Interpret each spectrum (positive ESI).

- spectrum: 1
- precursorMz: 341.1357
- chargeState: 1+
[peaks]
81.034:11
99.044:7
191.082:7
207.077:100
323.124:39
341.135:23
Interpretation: Ion C15H21N2O7+, likely [M+H]+ of C15H20N2O7; structure open. Estimated probability 0.96. It comes off at 103 s.
Peak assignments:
341.135: precursor
323.124: C15H19N2O6+ (loss of H2O)
207.077: C10H11N2O3+ (loss of C5H10O4)
191.082: C10H11N2O2+ (loss of C5H10O5)
99.044: C5H7O2+
81.034: C5H5O+

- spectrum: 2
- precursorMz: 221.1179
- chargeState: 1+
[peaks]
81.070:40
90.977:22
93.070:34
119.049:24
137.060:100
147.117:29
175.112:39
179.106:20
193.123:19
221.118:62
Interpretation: Ion formula C13H17O3+; adduct and structure open. Estimated probability 1.00. It comes off at 103 s.
Peak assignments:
221.118: precursor
193.123: C12H17O2+ (loss of CO)
179.106: C11H15O2+ (loss of C2H2O)
175.112: C12H15O+ (loss of CH2O2)
147.117: C11H15+ (loss of C2H2O3)
137.060: C8H9O2+ (loss of C5H8O)
119.049: C8H7O+ (loss of C5H10O2)
93.070: C7H9+ (loss of C6H8O3)
81.070: C6H9+ (loss of C7H8O3)

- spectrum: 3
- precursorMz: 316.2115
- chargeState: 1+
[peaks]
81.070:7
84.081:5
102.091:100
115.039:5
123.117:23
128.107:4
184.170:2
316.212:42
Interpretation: Ion formula C16H30NO5+; adduct and structure open. Estimated probability 0.96. It comes off at 104 s.
Peak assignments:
316.212: precursor
128.107: C7H14NO+ (loss of C9H16O4)
123.117: C9H15+ (loss of C7H15NO5)
115.039: C5H7O3+
102.091: C5H12NO+
84.081: C5H10N+
81.070: C6H9+

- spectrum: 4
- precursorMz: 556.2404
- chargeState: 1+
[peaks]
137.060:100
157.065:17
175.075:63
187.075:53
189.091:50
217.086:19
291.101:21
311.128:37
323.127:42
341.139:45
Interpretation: Level 2: C26H34O12 | [M+NH4]+ | COc1cc(C(O)C2COC(c3ccc(OC4OC(CO)C(O)C(O)C4O)c(OC)c3)C2CO)ccc1O No standard was run, so an isomer is possible. Compound class: Lignans, neolignans and related compounds / Lignan glycosides. It comes off at 106 s.
Peak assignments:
291.101: C19H15O3+
217.086: C13H13O3+
189.091: C12H13O2+
187.075: C12H11O2+
175.075: C11H11O2+
157.065: C11H9O+
137.060: C8H9O2+

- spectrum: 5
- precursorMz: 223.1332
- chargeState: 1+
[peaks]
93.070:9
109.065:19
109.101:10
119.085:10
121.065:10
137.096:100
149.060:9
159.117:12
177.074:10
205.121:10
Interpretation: Ion formula C13H19O3+; adduct and structure open. Estimated probability 1.00. It comes off at 108 s.
Peak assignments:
205.121: C13H17O2+ (loss of H2O)
159.117: C12H15+ (loss of CH2O2 + H2O)
149.060: C9H9O2+ (loss of C4H10O)
137.096: C9H13O+ (loss of C4H6O2)
121.065: C8H9O+ (loss of C5H10O2)
119.085: C9H11+ (loss of C4H8O3)
109.101: C8H13+ (loss of C5H6O3)
109.065: C7H9O+ (loss of C6H10O2)
93.070: C7H9+ (loss of C6H10O3)

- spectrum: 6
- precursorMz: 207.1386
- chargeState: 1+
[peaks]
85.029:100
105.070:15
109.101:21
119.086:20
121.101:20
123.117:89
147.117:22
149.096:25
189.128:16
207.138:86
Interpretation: Ion formula C13H19O2+; adduct and structure open. Estimated probability 1.00. It comes off at 111 s.
Peak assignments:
207.138: precursor
189.128: C13H17O+ (loss of H2O)
149.096: C10H13O+ (loss of C3H6O)
147.117: C11H15+ (loss of C2H4O2)
123.117: C9H15+ (loss of C4H4O2)
121.101: C9H13+ (loss of C4H6O2)
119.086: C9H11+ (loss of C4H8O2)
109.101: C8H13+ (loss of C5H6O2)
105.070: C8H9+ (loss of C5H10O2)
85.029: C4H5O2+ (loss of C9H14)

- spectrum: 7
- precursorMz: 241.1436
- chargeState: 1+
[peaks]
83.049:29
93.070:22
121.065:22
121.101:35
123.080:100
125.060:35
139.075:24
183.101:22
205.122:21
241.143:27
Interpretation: Ion C13H21O4+, likely [M+H]+ of C13H20O4; structure open. Estimated probability 0.90. It comes off at 113 s.
Peak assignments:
241.143: precursor
205.122: C13H17O2+ (loss of 2 H2O)
183.101: C10H15O3+ (loss of C3H6O)
139.075: C8H11O2+ (loss of C5H10O2)
125.060: C7H9O2+ (loss of C6H12O2)
123.080: C8H11O+ (loss of C5H10O3)
121.101: C9H13+ (loss of C4H8O4)
121.065: C8H9O+ (loss of C5H12O3)
93.070: C7H9+ (loss of C6H12O4)
83.049: C5H7O+ (loss of C8H14O3)

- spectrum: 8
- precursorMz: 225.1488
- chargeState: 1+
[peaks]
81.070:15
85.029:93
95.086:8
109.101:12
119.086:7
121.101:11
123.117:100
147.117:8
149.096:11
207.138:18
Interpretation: Ion formula C13H21O3+; adduct and structure open. Estimated probability 1.00. It comes off at 115 s.
Peak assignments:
207.138: C13H19O2+ (loss of H2O)
149.096: C10H13O+ (loss of C3H8O2)
147.117: C11H15+ (loss of C2H6O3)
123.117: C9H15+ (loss of C4H6O3)
121.101: C9H13+ (loss of C4H8O3)
119.086: C9H11+ (loss of C4H10O3)
109.101: C8H13+ (loss of C5H8O3)
95.086: C7H11+ (loss of C6H10O3)
85.029: C4H5O2+ (loss of C9H16O)
81.070: C6H9+ (loss of C7H12O3)

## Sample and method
Species: Cucumis melo
Mass spectrometer: Q Exactive
Study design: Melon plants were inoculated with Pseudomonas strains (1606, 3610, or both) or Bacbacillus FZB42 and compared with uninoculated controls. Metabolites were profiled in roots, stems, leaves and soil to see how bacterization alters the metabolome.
Material: leaf 4
Treatment: Bacillus FZB42
Title: bacterized plants
Keywords: Bacterized plants
Repository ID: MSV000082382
